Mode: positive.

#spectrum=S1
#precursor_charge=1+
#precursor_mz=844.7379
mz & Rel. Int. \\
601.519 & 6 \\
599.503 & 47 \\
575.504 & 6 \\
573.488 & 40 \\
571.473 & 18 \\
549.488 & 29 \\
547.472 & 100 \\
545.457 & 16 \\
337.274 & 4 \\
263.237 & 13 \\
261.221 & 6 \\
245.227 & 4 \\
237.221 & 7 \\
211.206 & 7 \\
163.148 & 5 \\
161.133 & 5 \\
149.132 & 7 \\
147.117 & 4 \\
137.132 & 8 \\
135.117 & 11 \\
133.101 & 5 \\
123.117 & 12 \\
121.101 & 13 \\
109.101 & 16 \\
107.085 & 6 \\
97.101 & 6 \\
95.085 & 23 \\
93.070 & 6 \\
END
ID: triacylglycerol; TG 50:4; C53H94O6; [M+NH4]+. Only the total of carbons and double bonds is known. RT = 1605 s

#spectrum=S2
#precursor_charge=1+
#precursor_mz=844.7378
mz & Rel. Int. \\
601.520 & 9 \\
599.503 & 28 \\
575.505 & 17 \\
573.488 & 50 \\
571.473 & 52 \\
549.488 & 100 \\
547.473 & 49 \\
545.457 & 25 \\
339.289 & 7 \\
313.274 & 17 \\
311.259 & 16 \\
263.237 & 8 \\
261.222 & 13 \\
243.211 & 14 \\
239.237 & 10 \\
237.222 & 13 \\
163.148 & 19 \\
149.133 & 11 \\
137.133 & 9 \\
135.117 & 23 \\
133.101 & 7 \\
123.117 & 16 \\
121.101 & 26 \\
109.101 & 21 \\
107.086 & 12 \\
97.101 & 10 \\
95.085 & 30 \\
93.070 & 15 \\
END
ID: [M+NH4]+ of TG 50:4, C53H94O6 (rule-based lipid annotation). RT = 1614 s

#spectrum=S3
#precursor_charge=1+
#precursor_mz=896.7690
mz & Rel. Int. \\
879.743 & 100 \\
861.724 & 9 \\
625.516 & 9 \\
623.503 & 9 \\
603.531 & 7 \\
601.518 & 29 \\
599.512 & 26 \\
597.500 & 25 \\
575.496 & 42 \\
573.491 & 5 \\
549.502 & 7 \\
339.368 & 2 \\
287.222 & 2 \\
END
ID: Ion formula C57H102NO6+; adduct and structure open. Likely class: Glycerolipids. RT = 1621 s

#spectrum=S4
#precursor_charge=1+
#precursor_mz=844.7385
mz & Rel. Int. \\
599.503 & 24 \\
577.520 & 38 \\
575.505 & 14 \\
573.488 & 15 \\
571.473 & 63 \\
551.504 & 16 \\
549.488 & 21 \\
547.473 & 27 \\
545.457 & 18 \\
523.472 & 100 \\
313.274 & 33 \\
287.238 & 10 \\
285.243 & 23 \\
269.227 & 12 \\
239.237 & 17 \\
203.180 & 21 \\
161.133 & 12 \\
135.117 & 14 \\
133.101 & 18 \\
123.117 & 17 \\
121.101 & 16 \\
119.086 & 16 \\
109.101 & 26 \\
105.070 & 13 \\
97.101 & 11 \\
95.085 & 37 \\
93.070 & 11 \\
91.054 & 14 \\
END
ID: [M+NH4]+ of TG 50:4, C53H94O6 (rule-based lipid annotation). RT = 1622 s

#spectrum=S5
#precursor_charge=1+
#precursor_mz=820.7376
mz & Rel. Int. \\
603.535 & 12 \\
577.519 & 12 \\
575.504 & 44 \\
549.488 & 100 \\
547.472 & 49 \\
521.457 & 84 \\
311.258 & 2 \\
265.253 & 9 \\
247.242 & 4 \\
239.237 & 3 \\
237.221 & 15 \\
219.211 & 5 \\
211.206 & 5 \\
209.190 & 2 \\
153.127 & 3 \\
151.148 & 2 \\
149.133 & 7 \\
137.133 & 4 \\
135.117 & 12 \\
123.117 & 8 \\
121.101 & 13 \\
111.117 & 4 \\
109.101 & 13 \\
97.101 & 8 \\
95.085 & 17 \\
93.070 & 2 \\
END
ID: [M+NH4]+ of TG 48:2, C51H94O6 (rule-based lipid annotation). Only the total of carbons and double bonds is known. RT = 1625 s

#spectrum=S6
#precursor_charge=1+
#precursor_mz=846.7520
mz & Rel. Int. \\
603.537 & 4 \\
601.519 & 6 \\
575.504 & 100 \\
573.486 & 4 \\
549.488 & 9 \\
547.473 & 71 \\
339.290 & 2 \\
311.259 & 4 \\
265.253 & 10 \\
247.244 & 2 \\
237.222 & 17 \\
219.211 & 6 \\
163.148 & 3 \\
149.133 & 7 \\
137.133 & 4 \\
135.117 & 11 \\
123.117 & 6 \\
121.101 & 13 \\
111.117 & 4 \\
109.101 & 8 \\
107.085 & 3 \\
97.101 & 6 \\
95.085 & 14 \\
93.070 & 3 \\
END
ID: Assigned ions: 575.504 C37H67O4+, 547.473 C35H63O4+, 237.222 C16H29O+. triacylglycerol; TG 50:3; C53H96O6; [M+NH4]+. Sum composition; the individual chains are not resolved. RT = 1625 s

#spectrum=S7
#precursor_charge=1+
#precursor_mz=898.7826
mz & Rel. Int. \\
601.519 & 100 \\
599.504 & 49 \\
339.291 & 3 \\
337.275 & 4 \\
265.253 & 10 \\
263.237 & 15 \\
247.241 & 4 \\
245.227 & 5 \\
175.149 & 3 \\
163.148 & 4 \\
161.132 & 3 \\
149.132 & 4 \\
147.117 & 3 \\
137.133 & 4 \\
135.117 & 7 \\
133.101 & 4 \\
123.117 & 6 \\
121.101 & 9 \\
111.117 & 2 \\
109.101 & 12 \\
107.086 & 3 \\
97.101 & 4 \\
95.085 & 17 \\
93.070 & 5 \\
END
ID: Assigned ions: 601.519 C39H69O4+, 599.504 C39H67O4+, 95.085 C7H11+. Lipid: TG 54:5 (C57H100O6, [M+NH4]+). Sum composition; the individual chains are not resolved. RT = 1632 s

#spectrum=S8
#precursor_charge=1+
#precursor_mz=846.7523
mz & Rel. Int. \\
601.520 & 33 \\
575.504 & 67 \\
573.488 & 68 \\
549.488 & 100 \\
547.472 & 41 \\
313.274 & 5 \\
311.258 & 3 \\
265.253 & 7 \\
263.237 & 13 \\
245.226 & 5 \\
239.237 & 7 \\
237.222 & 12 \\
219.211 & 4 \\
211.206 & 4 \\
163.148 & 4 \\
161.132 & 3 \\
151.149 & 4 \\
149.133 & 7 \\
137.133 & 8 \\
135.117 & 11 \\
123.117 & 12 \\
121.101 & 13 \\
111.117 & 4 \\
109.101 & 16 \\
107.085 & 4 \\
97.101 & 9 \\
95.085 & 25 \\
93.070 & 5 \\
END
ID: [M+NH4]+ of TG 50:3, C53H96O6 (rule-based lipid annotation). RT = 1634 s

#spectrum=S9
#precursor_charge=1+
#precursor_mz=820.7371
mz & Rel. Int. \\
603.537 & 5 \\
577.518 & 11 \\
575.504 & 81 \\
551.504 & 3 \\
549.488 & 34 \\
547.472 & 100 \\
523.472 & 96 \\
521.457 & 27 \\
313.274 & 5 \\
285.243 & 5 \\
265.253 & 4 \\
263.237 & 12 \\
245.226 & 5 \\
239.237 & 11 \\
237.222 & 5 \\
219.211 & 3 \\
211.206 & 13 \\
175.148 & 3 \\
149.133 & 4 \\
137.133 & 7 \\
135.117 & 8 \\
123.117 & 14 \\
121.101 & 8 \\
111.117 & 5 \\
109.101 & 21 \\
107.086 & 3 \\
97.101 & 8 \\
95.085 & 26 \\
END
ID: Level 3: TG 48:2 | C51H94O6 | [M+NH4]+. Sum composition; the individual chains are not resolved. RT = 1635 s

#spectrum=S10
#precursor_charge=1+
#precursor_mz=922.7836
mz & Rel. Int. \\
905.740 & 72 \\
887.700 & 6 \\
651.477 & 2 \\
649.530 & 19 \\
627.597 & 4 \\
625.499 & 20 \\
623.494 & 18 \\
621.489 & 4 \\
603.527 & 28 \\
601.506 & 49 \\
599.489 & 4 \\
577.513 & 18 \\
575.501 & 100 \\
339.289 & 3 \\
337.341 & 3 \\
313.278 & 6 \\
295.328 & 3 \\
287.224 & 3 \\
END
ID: Ion formula C59H104NO6+; adduct and structure open. Likely class: Glycerolipids. RT = 1635 s

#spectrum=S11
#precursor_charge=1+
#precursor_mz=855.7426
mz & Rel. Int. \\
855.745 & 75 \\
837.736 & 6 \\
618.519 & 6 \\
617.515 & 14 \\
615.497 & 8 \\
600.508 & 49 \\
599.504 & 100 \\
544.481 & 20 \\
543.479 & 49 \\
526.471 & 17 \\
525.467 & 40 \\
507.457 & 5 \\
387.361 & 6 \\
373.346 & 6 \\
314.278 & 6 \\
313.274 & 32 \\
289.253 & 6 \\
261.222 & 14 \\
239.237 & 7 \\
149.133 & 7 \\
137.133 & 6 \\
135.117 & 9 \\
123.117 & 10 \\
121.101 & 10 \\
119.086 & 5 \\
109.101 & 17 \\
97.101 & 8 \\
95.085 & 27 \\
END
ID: Assigned ions: 599.504 C39H67O4+, 543.479 C36H63O3+, 525.467 C36H61O2+, 313.274 C19H37O3+, 109.101 C8H13+, 95.085 C7H11+. Likely formula C55H98O6 ([M+H]+, ion C55H99O6+). RT = 1640 s

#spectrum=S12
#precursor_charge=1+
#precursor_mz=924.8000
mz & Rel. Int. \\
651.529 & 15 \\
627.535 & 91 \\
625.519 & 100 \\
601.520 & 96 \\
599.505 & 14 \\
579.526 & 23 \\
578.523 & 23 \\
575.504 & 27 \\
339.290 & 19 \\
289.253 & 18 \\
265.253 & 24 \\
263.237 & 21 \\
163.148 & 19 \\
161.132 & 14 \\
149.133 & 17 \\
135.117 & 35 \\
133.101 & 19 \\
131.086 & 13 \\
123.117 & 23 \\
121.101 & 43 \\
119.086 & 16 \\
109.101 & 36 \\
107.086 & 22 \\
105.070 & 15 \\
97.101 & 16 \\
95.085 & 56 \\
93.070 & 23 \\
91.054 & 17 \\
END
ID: Fragments: 625.519 C41H69O4+, 601.520 C39H69O4+. triacylglycerol; TG 56:6; C59H102O6; [M+NH4]+. Sum composition; the individual chains are not resolved. RT = 1642 s

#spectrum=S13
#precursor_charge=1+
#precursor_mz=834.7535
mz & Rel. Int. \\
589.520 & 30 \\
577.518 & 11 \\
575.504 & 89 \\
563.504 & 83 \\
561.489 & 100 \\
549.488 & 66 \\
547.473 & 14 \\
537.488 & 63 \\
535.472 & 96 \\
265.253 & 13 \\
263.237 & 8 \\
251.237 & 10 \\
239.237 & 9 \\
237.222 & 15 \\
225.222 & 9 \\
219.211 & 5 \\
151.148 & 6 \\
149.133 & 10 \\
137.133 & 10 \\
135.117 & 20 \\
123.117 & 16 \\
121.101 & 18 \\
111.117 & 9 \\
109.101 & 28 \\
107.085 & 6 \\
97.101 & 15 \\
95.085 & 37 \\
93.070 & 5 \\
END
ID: Main product ions: 561.489 C36H65O4+, 535.472 C34H63O4+. [M+NH4]+ of TG 49:2, C52H96O6 (rule-based lipid annotation). RT = 1643 s

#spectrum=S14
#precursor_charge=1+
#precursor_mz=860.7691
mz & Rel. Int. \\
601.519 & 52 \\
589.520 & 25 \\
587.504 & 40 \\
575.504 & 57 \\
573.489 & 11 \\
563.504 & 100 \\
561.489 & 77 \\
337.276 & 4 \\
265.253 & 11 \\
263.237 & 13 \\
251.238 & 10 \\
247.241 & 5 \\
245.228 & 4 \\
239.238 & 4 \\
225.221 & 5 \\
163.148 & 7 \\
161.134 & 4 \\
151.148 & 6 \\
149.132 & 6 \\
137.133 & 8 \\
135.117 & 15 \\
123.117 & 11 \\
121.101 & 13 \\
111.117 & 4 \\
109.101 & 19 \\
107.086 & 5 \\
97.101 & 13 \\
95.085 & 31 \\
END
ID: triacylglycerol; TG 51:3; C54H98O6; [M+NH4]+. RT = 1643 s

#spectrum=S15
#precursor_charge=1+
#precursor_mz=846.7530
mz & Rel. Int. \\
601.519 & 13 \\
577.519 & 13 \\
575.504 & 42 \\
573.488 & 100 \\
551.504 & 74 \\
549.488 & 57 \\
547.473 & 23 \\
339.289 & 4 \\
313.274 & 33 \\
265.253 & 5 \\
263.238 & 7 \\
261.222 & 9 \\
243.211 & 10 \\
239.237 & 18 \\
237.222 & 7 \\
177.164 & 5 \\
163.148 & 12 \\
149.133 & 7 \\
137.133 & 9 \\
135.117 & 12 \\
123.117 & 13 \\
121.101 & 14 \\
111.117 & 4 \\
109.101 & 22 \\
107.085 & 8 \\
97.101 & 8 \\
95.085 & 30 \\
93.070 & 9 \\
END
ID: Level 3: TG 50:3 | C53H96O6 | [M+NH4]+. RT = 1644 s

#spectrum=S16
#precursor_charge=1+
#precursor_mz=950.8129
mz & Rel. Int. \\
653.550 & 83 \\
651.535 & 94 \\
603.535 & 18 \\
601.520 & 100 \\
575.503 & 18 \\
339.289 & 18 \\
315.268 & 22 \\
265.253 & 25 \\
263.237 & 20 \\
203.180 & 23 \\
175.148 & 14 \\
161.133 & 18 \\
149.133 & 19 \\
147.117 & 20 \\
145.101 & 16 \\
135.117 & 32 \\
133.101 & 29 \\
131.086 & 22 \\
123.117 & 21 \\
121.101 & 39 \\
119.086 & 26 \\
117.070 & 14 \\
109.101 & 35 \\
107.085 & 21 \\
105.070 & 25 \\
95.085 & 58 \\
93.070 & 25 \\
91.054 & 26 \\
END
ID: Level 3: TG 58:7 | C61H104O6 | [M+NH4]+. RT = 1647 s

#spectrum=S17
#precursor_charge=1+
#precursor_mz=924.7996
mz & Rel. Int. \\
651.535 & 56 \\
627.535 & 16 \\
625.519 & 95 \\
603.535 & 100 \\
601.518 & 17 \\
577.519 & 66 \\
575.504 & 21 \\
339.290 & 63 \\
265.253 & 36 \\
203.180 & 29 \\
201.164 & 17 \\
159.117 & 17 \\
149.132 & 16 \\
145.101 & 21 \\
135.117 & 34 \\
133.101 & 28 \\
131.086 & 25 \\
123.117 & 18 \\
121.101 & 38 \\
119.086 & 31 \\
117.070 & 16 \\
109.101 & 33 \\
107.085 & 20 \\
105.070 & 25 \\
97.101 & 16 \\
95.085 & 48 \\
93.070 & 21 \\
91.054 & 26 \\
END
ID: Level 3: TG 56:6 | C59H102O6 | [M+NH4]+. RT = 1651 s

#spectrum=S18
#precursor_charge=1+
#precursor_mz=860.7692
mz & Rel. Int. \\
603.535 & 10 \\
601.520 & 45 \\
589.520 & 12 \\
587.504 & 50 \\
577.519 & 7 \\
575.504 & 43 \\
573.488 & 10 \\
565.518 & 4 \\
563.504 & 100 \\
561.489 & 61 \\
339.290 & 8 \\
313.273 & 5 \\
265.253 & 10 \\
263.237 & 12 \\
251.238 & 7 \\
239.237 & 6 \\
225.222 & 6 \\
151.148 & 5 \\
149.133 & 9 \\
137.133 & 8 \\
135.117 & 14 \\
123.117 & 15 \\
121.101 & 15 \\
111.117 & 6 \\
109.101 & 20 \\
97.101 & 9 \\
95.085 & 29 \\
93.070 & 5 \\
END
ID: Assigned ions: 587.504 C38H67O4+, 563.504 C36H67O4+, 561.489 C36H65O4+. Lipid: TG 51:3 (C54H98O6, [M+NH4]+). RT = 1651 s

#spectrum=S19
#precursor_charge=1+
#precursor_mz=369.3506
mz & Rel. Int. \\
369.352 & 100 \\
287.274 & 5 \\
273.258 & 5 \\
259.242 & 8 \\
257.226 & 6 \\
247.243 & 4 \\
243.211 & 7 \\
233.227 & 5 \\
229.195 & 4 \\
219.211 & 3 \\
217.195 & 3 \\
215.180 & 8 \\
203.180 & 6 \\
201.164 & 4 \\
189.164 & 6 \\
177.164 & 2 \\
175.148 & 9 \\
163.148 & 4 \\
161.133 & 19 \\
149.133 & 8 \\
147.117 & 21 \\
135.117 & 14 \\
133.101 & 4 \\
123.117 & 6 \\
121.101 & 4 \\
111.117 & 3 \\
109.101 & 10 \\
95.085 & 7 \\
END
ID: Ion formula C27H45+; adduct and structure open. Likely class: Steroids and steroid derivatives. RT = 1654 s

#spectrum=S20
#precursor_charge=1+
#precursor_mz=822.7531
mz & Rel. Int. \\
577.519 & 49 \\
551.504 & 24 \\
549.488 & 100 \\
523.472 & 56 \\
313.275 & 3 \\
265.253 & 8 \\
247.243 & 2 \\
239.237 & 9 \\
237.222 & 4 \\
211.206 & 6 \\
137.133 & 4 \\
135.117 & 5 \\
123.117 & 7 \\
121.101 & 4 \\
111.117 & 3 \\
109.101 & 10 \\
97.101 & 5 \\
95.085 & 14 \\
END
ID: Peaks explained: 577.519 C37H69O4+, 551.504 C35H67O4+, 549.488 C35H65O4+, 523.472 C33H63O4+. Level 3: TG 48:1 | C51H96O6 | [M+NH4]+. RT = 1655 s

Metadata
Mass spectrometer: LTQ Velos ETD
Sample: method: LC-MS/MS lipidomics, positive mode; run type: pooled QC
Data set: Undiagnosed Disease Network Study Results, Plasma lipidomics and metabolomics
